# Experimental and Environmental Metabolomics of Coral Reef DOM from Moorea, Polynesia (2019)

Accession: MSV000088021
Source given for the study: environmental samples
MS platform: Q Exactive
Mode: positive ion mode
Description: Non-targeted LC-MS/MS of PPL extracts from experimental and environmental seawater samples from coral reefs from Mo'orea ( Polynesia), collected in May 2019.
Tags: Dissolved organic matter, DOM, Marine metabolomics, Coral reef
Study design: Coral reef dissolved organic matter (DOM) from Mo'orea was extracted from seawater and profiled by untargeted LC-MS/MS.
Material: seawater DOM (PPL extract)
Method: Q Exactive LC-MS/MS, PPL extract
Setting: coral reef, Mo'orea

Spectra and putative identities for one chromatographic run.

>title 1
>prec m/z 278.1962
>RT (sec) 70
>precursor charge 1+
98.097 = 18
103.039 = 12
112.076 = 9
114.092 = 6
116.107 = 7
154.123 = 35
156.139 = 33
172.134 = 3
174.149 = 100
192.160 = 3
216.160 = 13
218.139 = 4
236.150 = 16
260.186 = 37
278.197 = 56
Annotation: Likely formula C13H27NO5 ([M+H]+, ion C13H28NO5+). Class: Carboxylic acids and derivatives. Estimated probability 0.87.
Fragment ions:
- 98.097: C6H12N+
- 103.039: C4H7O3+
- 112.076: C6H10NO+
- 114.092: C6H12NO+
- 116.107: C6H14NO+
- 156.139: C9H18NO+
- 174.149: C9H20NO2+
- 216.160: C11H22NO3+
- 236.150: C10H22NO5+
- 260.186: C13H26NO4+
- 278.197: C13H28NO5+ (precursor)

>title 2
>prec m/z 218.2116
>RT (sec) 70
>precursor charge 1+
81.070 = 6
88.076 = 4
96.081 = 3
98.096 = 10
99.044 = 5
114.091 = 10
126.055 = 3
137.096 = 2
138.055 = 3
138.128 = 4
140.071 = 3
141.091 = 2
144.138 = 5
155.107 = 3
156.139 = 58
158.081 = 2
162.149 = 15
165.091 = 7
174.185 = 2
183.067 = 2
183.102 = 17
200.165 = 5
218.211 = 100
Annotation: Composition C12H28NO2+; not identified further. Estimated probability 0.98.
Possible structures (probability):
- dibutyl-bis(2-hydroxyethyl)azanium, CCCC[N+](CCO)(CCO)CCCC as [M]+: 0.30
- 6-[butyl(2-hydroxyethyl)amino]hexan-1-ol, CCCCN(CCO)CCCCCCO as [M+H]+: 0.03
- not listed: 0.67
Fragment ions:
- 81.070: C6H9+
- 88.076: C4H10NO+
- 96.081: C6H10N+
- 98.096: C6H12N+
- 114.091: C6H12NO+
- 138.128: C9H16N+
- 144.138: C8H18NO+
- 156.139: C9H18NO+
- 162.149: C8H20NO2+
- 218.211: C12H28NO2+ (precursor)

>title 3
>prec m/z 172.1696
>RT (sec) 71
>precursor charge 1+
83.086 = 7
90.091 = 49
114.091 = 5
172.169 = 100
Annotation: Likely formula C10H21NO ([M+H]+, ion C10H22NO+). Estimated probability 0.98.
Fragment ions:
- 83.086: C6H11+
- 90.091: C4H12NO+
- 114.091: C6H12NO+
- 172.169: C10H22NO+ (precursor)

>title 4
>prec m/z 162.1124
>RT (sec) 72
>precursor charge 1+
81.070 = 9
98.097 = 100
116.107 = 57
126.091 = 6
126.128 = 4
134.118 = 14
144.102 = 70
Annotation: [M+H]+ of C7H15NO3; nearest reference OC(=O)C(NCCC)C(C)O, or a close isomer. The isomer CCCCNC(CO)C(=O)O fits about as well.
Fragment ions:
- 98.097: C6H12N+
- 116.107: C6H14NO+
- 126.091: C7H12NO+
- 144.102: C7H14NO2+

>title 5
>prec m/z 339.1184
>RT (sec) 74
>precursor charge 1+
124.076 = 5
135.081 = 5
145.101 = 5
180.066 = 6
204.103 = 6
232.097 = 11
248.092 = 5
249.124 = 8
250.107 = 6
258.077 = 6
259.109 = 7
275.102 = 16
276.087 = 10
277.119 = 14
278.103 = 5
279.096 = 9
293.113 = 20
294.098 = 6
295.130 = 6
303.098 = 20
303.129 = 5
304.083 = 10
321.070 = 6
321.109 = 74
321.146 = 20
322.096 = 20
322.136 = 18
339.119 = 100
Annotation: Likely formula C15H18N2O7 ([M+H]+, ion C15H19N2O7+). Estimated probability 0.86.
Fragment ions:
- 124.076: C7H10NO+
- 135.081: C9H11O+
- 145.101: C11H13+
- 180.066: C9H10NO3+
- 204.103: C12H14NO2+
- 232.097: C13H14NO3+
- 248.092: C13H14NO4+
- 249.124: C13H17N2O3+
- 250.107: C13H16NO4+
- 258.077: C14H12NO4+
- 259.109: C14H15N2O3+
- 275.102: C14H15N2O4+
- 276.087: C14H14NO5+
- 277.119: C14H17N2O4+
- 278.103: C14H16NO5+
- 293.113: C14H17N2O5+
- 294.098: C14H16NO6+
- 295.130: C14H19N2O5+
- 303.098: C15H15N2O5+
- 321.109: C15H17N2O6+
- 339.119: C15H19N2O7+ (precursor)

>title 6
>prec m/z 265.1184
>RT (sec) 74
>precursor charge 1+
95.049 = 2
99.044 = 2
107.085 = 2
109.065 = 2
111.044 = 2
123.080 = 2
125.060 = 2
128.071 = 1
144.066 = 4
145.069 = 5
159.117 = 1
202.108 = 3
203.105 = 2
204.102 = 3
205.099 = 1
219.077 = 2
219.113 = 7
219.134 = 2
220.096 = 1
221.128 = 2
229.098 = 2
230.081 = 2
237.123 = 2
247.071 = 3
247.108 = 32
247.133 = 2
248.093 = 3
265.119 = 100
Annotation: Composition C13H17N2O4+; not identified further. Estimated probability 0.99.
Fragment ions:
- 95.049: C6H7O+
- 99.044: C5H7O2+
- 107.085: C8H11+
- 109.065: C7H9O+
- 111.044: C6H7O2+
- 123.080: C8H11O+
- 125.060: C7H9O2+
- 128.071: C6H10NO2+
- 144.066: C6H10NO3+
- 159.117: C12H15+
- 204.102: C12H14NO2+
- 219.077: C11H11N2O3+
- 219.113: C12H15N2O2+
- 220.096: C12H14NO3+
- 221.128: C12H17N2O2+
- 229.098: C13H13N2O2+
- 230.081: C13H12NO3+
- 237.123: C12H17N2O3+
- 247.108: C13H15N2O3+
- 248.093: C13H14NO4+
- 265.119: C13H17N2O4+ (precursor)

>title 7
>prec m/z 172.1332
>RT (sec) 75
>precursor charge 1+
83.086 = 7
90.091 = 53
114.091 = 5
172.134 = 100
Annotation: Composition C9H18NO2+; not identified further. Estimated probability 1.00.
Fragment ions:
- 83.086: C6H11+
- 90.091: C4H12NO+
- 114.091: C6H12NO+
- 172.134: C9H18NO2+ (precursor)

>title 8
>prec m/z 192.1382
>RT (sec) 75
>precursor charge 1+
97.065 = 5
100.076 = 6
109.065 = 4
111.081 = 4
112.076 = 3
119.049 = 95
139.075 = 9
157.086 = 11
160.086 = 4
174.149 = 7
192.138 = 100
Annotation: Composition C12H18NO+; not identified further. Class: Benzene and substituted derivatives. Estimated probability 1.00.
Fragment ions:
- 97.065: C6H9O+
- 100.076: C5H10NO+
- 111.081: C7H11O+
- 119.049: C8H7O+
- 192.138: C12H18NO+ (precursor)

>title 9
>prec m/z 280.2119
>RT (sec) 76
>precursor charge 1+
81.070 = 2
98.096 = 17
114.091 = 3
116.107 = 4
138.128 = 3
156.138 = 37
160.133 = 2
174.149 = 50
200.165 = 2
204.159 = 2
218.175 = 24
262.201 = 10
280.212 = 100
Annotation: Likely formula C13H29NO5 ([M+H]+, ion C13H30NO5+). Estimated probability 0.99.
Fragment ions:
- 81.070: C6H9+
- 98.096: C6H12N+
- 114.091: C6H12NO+
- 116.107: C6H14NO+
- 138.128: C9H16N+
- 160.133: C8H18NO2+
- 174.149: C9H20NO2+
- 200.165: C11H22NO2+
- 218.175: C11H24NO3+
- 262.201: C13H28NO4+
- 280.212: C13H30NO5+ (precursor)

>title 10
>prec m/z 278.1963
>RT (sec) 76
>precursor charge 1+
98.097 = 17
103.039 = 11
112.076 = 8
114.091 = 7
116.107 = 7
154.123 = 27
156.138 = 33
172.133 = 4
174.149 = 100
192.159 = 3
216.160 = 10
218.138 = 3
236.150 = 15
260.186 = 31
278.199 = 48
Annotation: Likely formula C13H27NO5 ([M+H]+, ion C13H28NO5+). Class: Carboxylic acids and derivatives. Estimated probability 0.88.
Fragment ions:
- 98.097: C6H12N+
- 103.039: C4H7O3+
- 112.076: C6H10NO+
- 114.091: C6H12NO+
- 116.107: C6H14NO+
- 156.138: C9H18NO+
- 174.149: C9H20NO2+
- 216.160: C11H22NO3+
- 236.150: C10H22NO5+
- 260.186: C13H26NO4+
- 278.199: C13H28NO5+ (precursor)

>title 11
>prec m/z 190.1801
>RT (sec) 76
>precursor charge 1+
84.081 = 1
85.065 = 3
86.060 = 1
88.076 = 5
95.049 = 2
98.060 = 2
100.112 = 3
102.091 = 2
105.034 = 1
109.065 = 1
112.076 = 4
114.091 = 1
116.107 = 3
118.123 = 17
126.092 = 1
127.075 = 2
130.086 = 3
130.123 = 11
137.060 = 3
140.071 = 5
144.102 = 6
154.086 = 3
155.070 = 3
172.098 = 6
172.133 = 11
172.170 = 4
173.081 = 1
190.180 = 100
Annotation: Likely formula C10H23NO2 ([M+H]+, ion C10H24NO2+). Estimated probability 0.90.
Fragment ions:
- 84.081: C5H10N+
- 85.065: C5H9O+
- 86.060: C4H8NO+
- 88.076: C4H10NO+
- 100.112: C6H14N+
- 102.091: C5H12NO+
- 116.107: C6H14NO+
- 118.123: C6H16NO+
- 130.123: C7H16NO+
- 172.170: C10H22NO+
- 190.180: C10H24NO2+ (precursor)

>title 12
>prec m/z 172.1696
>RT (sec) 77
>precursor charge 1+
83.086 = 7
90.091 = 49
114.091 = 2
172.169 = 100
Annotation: Likely formula C10H21NO ([M+H]+, ion C10H22NO+). Estimated probability 0.94.
Fragment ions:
- 83.086: C6H11+
- 90.091: C4H12NO+
- 172.169: C10H22NO+ (precursor)

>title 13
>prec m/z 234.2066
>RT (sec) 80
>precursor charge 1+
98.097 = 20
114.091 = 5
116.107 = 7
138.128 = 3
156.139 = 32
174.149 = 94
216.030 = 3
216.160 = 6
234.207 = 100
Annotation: Composition C12H28NO3+; not identified further. Class: Organooxygen compounds. Estimated probability 1.00.
Fragment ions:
- 98.097: C6H12N+
- 114.091: C6H12NO+
- 116.107: C6H14NO+
- 156.139: C9H18NO+
- 174.149: C9H20NO2+
- 234.207: C12H28NO3+ (precursor)

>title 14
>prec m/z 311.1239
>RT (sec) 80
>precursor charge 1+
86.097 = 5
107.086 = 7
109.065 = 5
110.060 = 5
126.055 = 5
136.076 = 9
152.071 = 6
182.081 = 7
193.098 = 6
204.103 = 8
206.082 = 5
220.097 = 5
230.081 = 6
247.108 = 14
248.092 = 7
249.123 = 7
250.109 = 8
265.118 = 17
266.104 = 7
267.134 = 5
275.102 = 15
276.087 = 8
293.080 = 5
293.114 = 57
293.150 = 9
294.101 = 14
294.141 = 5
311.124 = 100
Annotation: Likely formula C14H18N2O6 ([M+H]+, ion C14H19N2O6+). Estimated probability 0.85.
Fragment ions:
- 86.097: C5H12N+
- 107.086: C8H11+
- 109.065: C7H9O+
- 110.060: C6H8NO+
- 126.055: C6H8NO2+
- 136.076: C8H10NO+
- 152.071: C8H10NO2+
- 182.081: C9H12NO3+
- 193.098: C10H13N2O2+
- 204.103: C12H14NO2+
- 206.082: C11H12NO3+
- 220.097: C12H14NO3+
- 230.081: C13H12NO3+
- 247.108: C13H15N2O3+
- 248.092: C13H14NO4+
- 249.123: C13H17N2O3+
- 250.109: C13H16NO4+
- 265.118: C13H17N2O4+
- 267.134: C13H19N2O4+
- 275.102: C14H15N2O4+
- 276.087: C14H14NO5+
- 293.114: C14H17N2O5+
- 311.124: C14H19N2O6+ (precursor)

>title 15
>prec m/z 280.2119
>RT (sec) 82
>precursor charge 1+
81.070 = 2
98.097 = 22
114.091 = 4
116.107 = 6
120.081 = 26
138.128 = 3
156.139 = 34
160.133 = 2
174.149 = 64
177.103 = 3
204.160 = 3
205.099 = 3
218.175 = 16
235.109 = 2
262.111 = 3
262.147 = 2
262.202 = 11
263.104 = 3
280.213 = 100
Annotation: Likely formula C13H29NO5 ([M+H]+, ion C13H30NO5+). Estimated probability 0.96.
Fragment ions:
- 98.097: C6H12N+
- 114.091: C6H12NO+
- 116.107: C6H14NO+
- 120.081: C8H10N+
- 138.128: C9H16N+
- 174.149: C9H20NO2+
- 204.160: C10H22NO3+
- 218.175: C11H24NO3+
- 262.202: C13H28NO4+
- 280.213: C13H30NO5+ (precursor)

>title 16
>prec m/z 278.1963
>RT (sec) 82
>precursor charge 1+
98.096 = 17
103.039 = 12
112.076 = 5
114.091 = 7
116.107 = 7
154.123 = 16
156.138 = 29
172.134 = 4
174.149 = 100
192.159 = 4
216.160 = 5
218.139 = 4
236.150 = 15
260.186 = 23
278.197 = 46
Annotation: Likely formula C13H27NO5 ([M+H]+, ion C13H28NO5+). Class: Carboxylic acids and derivatives. Estimated probability 0.89.
Fragment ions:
- 98.096: C6H12N+
- 103.039: C4H7O3+
- 112.076: C6H10NO+
- 114.091: C6H12NO+
- 116.107: C6H14NO+
- 156.138: C9H18NO+
- 174.149: C9H20NO2+
- 216.160: C11H22NO3+
- 218.139: C10H20NO4+
- 236.150: C10H22NO5+
- 260.186: C13H26NO4+
- 278.197: C13H28NO5+ (precursor)

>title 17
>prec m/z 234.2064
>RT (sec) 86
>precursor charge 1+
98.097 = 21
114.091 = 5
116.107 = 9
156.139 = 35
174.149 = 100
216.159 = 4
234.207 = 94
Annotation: Composition C12H28NO3+; not identified further. Class: Organooxygen compounds. Estimated probability 1.00.
Fragment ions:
- 98.097: C6H12N+
- 114.091: C6H12NO+
- 116.107: C6H14NO+
- 156.139: C9H18NO+
- 174.149: C9H20NO2+
- 234.207: C12H28NO3+ (precursor)

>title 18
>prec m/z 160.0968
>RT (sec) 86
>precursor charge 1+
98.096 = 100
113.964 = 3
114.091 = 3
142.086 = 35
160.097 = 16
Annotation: Likely formula C7H13NO3 ([M+H]+, ion C7H14NO3+). Estimated probability 0.93.
Possible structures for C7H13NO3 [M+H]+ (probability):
- 7-amino-3-oxoheptanoic acid, NCCCCC(=O)CC(=O)O: 0.10
- not listed: 0.90
Fragment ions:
- 98.096: C6H12N+
- 142.086: C7H12NO2+
- 160.097: C7H14NO3+ (precursor)

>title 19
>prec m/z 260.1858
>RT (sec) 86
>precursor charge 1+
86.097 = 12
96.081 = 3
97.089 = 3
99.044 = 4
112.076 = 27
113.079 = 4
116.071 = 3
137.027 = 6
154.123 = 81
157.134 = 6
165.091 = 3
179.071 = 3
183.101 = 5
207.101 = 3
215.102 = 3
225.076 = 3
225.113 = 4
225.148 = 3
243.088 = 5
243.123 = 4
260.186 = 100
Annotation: Composition C13H26NO4+; not identified further. Estimated probability 0.91.
Fragment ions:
- 86.097: C5H12N+
- 99.044: C5H7O2+
- 112.076: C6H10NO+
- 154.123: C9H16NO+
- 183.101: C10H15O3+
- 260.186: C13H26NO4+ (precursor)

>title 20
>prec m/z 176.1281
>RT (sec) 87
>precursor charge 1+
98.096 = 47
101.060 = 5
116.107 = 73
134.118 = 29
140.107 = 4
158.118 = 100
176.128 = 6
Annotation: Likely formula C8H17NO3 ([M+H]+, ion C8H18NO3+). Estimated probability 0.99.
Possible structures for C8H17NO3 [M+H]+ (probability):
- N,N-bis(2-hydroxypropyl)acetamide, CC(=O)N(CC(C)O)CC(C)O: 0.12
- not listed: 0.88
Fragment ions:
- 98.096: C6H12N+
- 101.060: C5H9O2+
- 116.107: C6H14NO+
- 134.118: C6H16NO2+
- 140.107: C8H14NO+
- 158.118: C8H16NO2+
- 176.128: C8H18NO3+ (precursor)

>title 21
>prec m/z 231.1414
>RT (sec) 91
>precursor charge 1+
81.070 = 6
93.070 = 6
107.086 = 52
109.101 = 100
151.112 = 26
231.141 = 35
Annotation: The ion is best explained as C12H23O2S+.
Fragment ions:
- 81.070: C6H9+
- 93.070: C7H9+
- 107.086: C8H11+
- 109.101: C8H13+
- 151.112: C10H15O+
- 231.141: C12H23O2S+ (precursor)

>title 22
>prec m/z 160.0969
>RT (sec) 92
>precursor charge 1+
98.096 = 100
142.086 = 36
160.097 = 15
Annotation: Composition C7H14NO3+; not identified further. Estimated probability 1.00.
Fragment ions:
- 98.096: C6H12N+
- 142.086: C7H12NO2+
- 160.097: C7H14NO3+ (precursor)
